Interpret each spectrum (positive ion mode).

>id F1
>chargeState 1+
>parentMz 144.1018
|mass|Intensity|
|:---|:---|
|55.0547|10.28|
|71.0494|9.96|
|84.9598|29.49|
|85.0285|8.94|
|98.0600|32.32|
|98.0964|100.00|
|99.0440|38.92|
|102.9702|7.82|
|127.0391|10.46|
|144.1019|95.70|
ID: Composition C7H14NO2+; not identified further. Retention 2.6 min.
Peak formulas, by exact mass: 144.1019 precursor; 99.0440 C5H7O2+ (loss of C2H7N); 98.0964 C6H12N+ (loss of CH2O2); 98.0600 C5H8NO+ (loss of C2H6O); 85.0285 C4H5O2+ (loss of C3H9N); 71.0494 C4H7O+ (loss of C3H7NO); 55.0547 C4H7+ (loss of C3H7NO2)

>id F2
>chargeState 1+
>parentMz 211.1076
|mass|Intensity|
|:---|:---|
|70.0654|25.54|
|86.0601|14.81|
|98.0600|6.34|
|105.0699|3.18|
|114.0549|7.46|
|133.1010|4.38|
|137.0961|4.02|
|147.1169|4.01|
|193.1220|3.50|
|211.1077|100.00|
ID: Ion C10H15N2O3+, likely [M+H]+ of C10H14N2O3; structure open. Likely class: Carboxylic acids and derivatives. Retention 2.7 min.
Ranked candidates for C10H14N2O3 [M+H]+: Cyclic-Pro-hyp, O=C1C2CC(O)CN2C(=O)C2CCCN12: 0.32; something else: 0.68
Peak formulas, by exact mass: 211.1077 precursor; 137.0961 C9H13O+ (loss of CH2N2O2); 114.0549 C5H8NO2+ (loss of C5H7NO); 105.0699 C8H9+ (loss of C2H6N2O3); 98.0600 C5H8NO+ (loss of C5H7NO2); 86.0601 C4H8NO+ (loss of C6H7NO2); 70.0654 C4H8N+ (loss of C6H7NO3)

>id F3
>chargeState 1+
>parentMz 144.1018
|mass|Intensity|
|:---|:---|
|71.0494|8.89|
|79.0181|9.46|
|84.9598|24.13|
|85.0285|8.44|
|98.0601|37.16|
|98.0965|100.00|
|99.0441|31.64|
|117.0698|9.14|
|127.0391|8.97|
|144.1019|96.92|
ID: Composition C7H14NO2+; not identified further. Retention 3.4 min.
Peak formulas, by exact mass: 144.1019 precursor; 99.0441 C5H7O2+ (loss of C2H7N); 98.0965 C6H12N+ (loss of CH2O2); 98.0601 C5H8NO+ (loss of C2H6O); 85.0285 C4H5O2+ (loss of C3H9N); 79.0181 C5H3O+ (loss of C2H11NO); 71.0494 C4H7O+ (loss of C3H7NO)

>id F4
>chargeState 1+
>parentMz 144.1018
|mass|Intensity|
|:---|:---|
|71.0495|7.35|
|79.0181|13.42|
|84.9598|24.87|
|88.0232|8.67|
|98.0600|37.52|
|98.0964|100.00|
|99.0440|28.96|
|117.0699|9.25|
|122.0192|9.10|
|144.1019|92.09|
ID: Composition C7H14NO2+; not identified further. May be an in-source fragment. Retention 3.9 min.
Peak formulas, by exact mass: 144.1019 precursor; 99.0440 C5H7O2+ (loss of C2H7N); 98.0964 C6H12N+ (loss of CH2O2); 98.0600 C5H8NO+ (loss of C2H6O); 79.0181 C5H3O+ (loss of C2H11NO); 71.0495 C4H7O+ (loss of C3H7NO)

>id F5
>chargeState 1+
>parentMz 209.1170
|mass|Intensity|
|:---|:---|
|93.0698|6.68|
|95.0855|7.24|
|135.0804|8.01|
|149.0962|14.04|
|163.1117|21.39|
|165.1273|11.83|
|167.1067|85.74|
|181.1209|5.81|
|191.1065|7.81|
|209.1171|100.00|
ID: Composition C12H17O3+; not identified further. Retention 4.1 min.
Peak formulas, by exact mass: 209.1171 precursor; 191.1065 C12H15O2+ (loss of H2O); 167.1067 C10H15O2+ (loss of C2H2O); 165.1273 C11H17O+ (loss of CO2); 163.1117 C11H15O+ (loss of CH2O2); 149.0962 C10H13O+ (loss of C2H4O2); 135.0804 C9H11O+ (loss of C3H6O2); 95.0855 C7H11+ (loss of C5H6O3); 93.0698 C7H9+ (loss of C5H8O3)

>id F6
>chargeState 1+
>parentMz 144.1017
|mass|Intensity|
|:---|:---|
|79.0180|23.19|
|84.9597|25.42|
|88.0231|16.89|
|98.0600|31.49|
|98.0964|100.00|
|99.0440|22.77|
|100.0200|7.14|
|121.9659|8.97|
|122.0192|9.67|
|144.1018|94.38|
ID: Composition C7H14NO2+; not identified further. May be an in-source fragment. Retention 4.4 min.
Peak formulas, by exact mass: 144.1018 precursor; 99.0440 C5H7O2+ (loss of C2H7N); 98.0964 C6H12N+ (loss of CH2O2); 98.0600 C5H8NO+ (loss of C2H6O); 79.0180 C5H3O+ (loss of C2H11NO)

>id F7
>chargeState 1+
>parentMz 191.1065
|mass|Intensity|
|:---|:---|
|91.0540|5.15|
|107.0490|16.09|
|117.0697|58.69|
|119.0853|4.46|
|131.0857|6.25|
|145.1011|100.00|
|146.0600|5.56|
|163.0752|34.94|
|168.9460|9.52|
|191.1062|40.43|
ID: Composition C12H15O2+; not identified further. Retention 4.5 min.
Peak formulas, by exact mass: 191.1062 precursor; 163.0752 C10H11O2+ (loss of C2H4); 145.1011 C11H13+ (loss of CH2O2); 131.0857 C10H11+ (loss of C2H4O2); 119.0853 C9H11+ (loss of C3H4O2); 117.0697 C9H9+ (loss of C3H6O2); 107.0490 C7H7O+ (loss of C5H8O); 91.0540 C7H7+ (loss of C5H8O2)

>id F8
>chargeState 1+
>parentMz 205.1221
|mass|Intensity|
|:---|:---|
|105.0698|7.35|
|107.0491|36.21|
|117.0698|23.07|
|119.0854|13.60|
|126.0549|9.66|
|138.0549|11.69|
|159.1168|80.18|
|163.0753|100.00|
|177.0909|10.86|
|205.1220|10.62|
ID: Composition C13H17O2+; not identified further. Retention 4.6 min.
Peak formulas, by exact mass: 205.1220 precursor; 177.0909 C11H13O2+ (loss of C2H4); 163.0753 C10H11O2+ (loss of C3H6); 159.1168 C12H15+ (loss of CH2O2); 119.0854 C9H11+ (loss of C4H6O2); 117.0698 C9H9+ (loss of C4H8O2); 107.0491 C7H7O+ (loss of C6H10O); 105.0698 C8H9+ (loss of C5H8O2)

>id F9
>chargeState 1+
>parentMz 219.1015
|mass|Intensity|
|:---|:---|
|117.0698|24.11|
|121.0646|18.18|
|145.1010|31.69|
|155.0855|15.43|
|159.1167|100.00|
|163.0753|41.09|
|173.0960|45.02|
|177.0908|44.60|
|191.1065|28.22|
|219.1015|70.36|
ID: Composition C13H15O3+; not identified further. Retention 4.8 min.
Peak formulas, by exact mass: 219.1015 precursor; 191.1065 C12H15O2+ (loss of CO); 177.0908 C11H13O2+ (loss of C2H2O); 173.0960 C12H13O+ (loss of CH2O2); 163.0753 C10H11O2+ (loss of C3H4O); 155.0855 C12H11+ (loss of CH2O2 + H2O); 145.1010 C11H13+ (loss of C2H2O3); 121.0646 C8H9O+ (loss of C5H6O2); 117.0698 C9H9+ (loss of C4H6O3)

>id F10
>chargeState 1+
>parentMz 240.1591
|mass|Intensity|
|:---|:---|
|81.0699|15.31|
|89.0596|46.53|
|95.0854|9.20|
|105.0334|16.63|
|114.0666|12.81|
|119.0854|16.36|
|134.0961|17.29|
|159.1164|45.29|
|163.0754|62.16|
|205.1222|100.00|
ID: Composition C13H22NO3+; not identified further. Retention 4.9 min.
Peak formulas, by exact mass: 205.1222 C13H17O2+ (loss of H2O + NH3); 163.0754 C10H11O2+ (loss of C3H11NO); 159.1164 C12H15+ (loss of CH7NO3); 119.0854 C9H11+ (loss of C4H11NO3); 105.0334 C7H5O+ (loss of C6H17NO2); 95.0854 C7H11+ (loss of C6H11NO3); 81.0699 C6H9+ (loss of C7H13NO3)

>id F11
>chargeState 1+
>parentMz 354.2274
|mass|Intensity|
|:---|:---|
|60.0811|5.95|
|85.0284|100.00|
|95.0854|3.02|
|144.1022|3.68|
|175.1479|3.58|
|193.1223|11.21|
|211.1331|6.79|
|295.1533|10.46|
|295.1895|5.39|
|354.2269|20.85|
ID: [M+H]+ of CAR 12:3;O, C19H31NO5 (rule-based lipid annotation). The places of the oxygens and of any double bond are not determined. Retention 4.9 min.
Peak formulas, by exact mass: 354.2269 precursor; 295.1895 C17H27O4+ (loss of C2H5NO); 295.1533 C16H23O5+ (loss of C3H9N); 211.1331 C12H19O3+ (loss of C7H13NO2); 193.1223 C12H17O2+ (loss of C7H15NO3); 85.0284 C4H5O2+; 60.0811 C3H10N+

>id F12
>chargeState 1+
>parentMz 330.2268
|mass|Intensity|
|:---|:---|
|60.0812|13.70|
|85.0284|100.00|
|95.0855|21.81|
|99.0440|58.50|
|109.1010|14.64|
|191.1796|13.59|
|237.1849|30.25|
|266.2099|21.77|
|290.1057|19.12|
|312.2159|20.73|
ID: Lipid: CAR 10:1;O (C17H31NO5, [M+H]+). Only the carbons, unsaturation and extra oxygens of the chain are known. Retention 4.9 min.
Peak formulas, by exact mass: 312.2159 C17H30NO4+ (loss of H2O); 237.1849 C15H25O2+ (loss of C2H7NO3); 191.1796 C14H23+ (loss of C3H9NO5); 109.1010 C8H13+; 99.0440 C5H7O2+; 95.0855 C7H11+; 85.0284 C4H5O2+; 60.0812 C3H10N+

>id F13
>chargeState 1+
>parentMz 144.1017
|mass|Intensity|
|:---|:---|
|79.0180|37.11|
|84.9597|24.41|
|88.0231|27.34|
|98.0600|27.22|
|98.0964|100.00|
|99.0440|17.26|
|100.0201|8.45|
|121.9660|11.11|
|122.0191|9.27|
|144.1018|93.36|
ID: Composition C7H14NO2+; not identified further. Retention 5.0 min.
Peak formulas, by exact mass: 144.1018 precursor; 99.0440 C5H7O2+ (loss of C2H7N); 98.0964 C6H12N+ (loss of CH2O2); 98.0600 C5H8NO+ (loss of C2H6O); 79.0180 C5H3O+ (loss of C2H11NO)

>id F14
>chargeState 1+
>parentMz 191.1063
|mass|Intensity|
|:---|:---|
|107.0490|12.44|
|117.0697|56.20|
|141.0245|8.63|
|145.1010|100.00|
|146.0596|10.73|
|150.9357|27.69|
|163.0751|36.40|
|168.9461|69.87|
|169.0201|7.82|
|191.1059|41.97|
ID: Composition C12H15O2+; not identified further. Retention 5.0 min.
Peak formulas, by exact mass: 191.1059 precursor; 163.0751 C10H11O2+ (loss of C2H4); 145.1010 C11H13+ (loss of CH2O2); 117.0697 C9H9+ (loss of C3H6O2); 107.0490 C7H7O+ (loss of C5H8O)

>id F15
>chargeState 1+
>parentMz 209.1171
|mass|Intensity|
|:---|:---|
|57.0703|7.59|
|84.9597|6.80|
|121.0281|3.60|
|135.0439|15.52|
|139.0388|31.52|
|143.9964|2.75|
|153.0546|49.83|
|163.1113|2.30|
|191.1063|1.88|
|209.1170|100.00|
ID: Composition C12H17O3+; not identified further. Retention 5.2 min.
Peak formulas, by exact mass: 209.1170 precursor; 163.1113 C11H15O+ (loss of CH2O2); 153.0546 C8H9O3+ (loss of C4H8); 139.0388 C7H7O3+ (loss of C5H10); 135.0439 C8H7O2+ (loss of C4H10O); 121.0281 C7H5O2+ (loss of C5H12O); 57.0703 C4H9+ (loss of C8H8O3)

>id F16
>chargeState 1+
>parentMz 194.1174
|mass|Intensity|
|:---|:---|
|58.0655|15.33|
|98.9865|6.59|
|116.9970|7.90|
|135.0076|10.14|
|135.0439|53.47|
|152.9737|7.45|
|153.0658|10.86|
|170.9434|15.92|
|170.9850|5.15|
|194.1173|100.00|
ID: Composition C11H16NO2+; not identified further. Retention 5.2 min.
Peak formulas, by exact mass: 194.1173 precursor; 135.0439 C8H7O2+ (loss of C3H9N); 58.0655 C3H8N+ (loss of C8H8O2)

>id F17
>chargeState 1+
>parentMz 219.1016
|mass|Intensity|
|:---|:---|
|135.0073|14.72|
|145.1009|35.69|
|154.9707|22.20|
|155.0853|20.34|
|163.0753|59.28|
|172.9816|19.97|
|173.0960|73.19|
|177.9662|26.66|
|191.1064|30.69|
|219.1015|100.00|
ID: Composition C13H15O3+; not identified further. Retention 5.3 min.
Peak formulas, by exact mass: 219.1015 precursor; 191.1064 C12H15O2+ (loss of CO); 173.0960 C12H13O+ (loss of CH2O2); 163.0753 C10H11O2+ (loss of C3H4O); 155.0853 C12H11+ (loss of CH2O2 + H2O); 145.1009 C11H13+ (loss of C2H2O3)

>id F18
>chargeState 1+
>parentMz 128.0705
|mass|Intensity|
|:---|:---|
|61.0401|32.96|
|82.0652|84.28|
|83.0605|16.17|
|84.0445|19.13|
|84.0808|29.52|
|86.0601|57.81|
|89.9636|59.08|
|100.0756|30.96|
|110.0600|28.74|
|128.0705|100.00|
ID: Composition C6H10NO2+; not identified further. Retention 5.5 min.
Peak formulas, by exact mass: 128.0705 precursor; 110.0600 C6H8NO+ (loss of H2O); 100.0756 C5H10NO+ (loss of CO); 86.0601 C4H8NO+ (loss of C2H2O); 84.0808 C5H10N+ (loss of CO2); 84.0445 C4H6NO+ (loss of C2H4O); 82.0652 C5H8N+ (loss of CH2O2)

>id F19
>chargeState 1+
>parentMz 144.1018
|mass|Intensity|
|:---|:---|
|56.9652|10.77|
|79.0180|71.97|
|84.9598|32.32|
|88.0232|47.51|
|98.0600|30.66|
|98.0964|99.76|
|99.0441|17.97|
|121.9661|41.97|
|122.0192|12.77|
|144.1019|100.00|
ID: Composition C7H14NO2+; not identified further. Retention 5.5 min.
Peak formulas, by exact mass: 144.1019 precursor; 99.0441 C5H7O2+ (loss of C2H7N); 98.0964 C6H12N+ (loss of CH2O2); 98.0600 C5H8NO+ (loss of C2H6O); 79.0180 C5H3O+ (loss of C2H11NO)

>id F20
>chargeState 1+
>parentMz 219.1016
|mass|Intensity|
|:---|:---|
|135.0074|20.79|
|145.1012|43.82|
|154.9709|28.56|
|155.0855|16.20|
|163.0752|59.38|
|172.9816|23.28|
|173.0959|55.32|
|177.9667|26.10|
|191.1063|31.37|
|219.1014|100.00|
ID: Composition C13H15O3+; not identified further. Retention 5.8 min.
Peak formulas, by exact mass: 219.1014 precursor; 191.1063 C12H15O2+ (loss of CO); 173.0959 C12H13O+ (loss of CH2O2); 163.0752 C10H11O2+ (loss of C3H4O); 155.0855 C12H11+ (loss of CH2O2 + H2O); 145.1012 C11H13+ (loss of C2H2O3)

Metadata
Source: Homo sapiens
Instrument: Q Exactive
Material: urine
Method: C18 RP-UHPLC, positive mode, Q Exactive
Dataset: IIN - Seed Urine Data
Keywords: Urine, Diabetes, Human
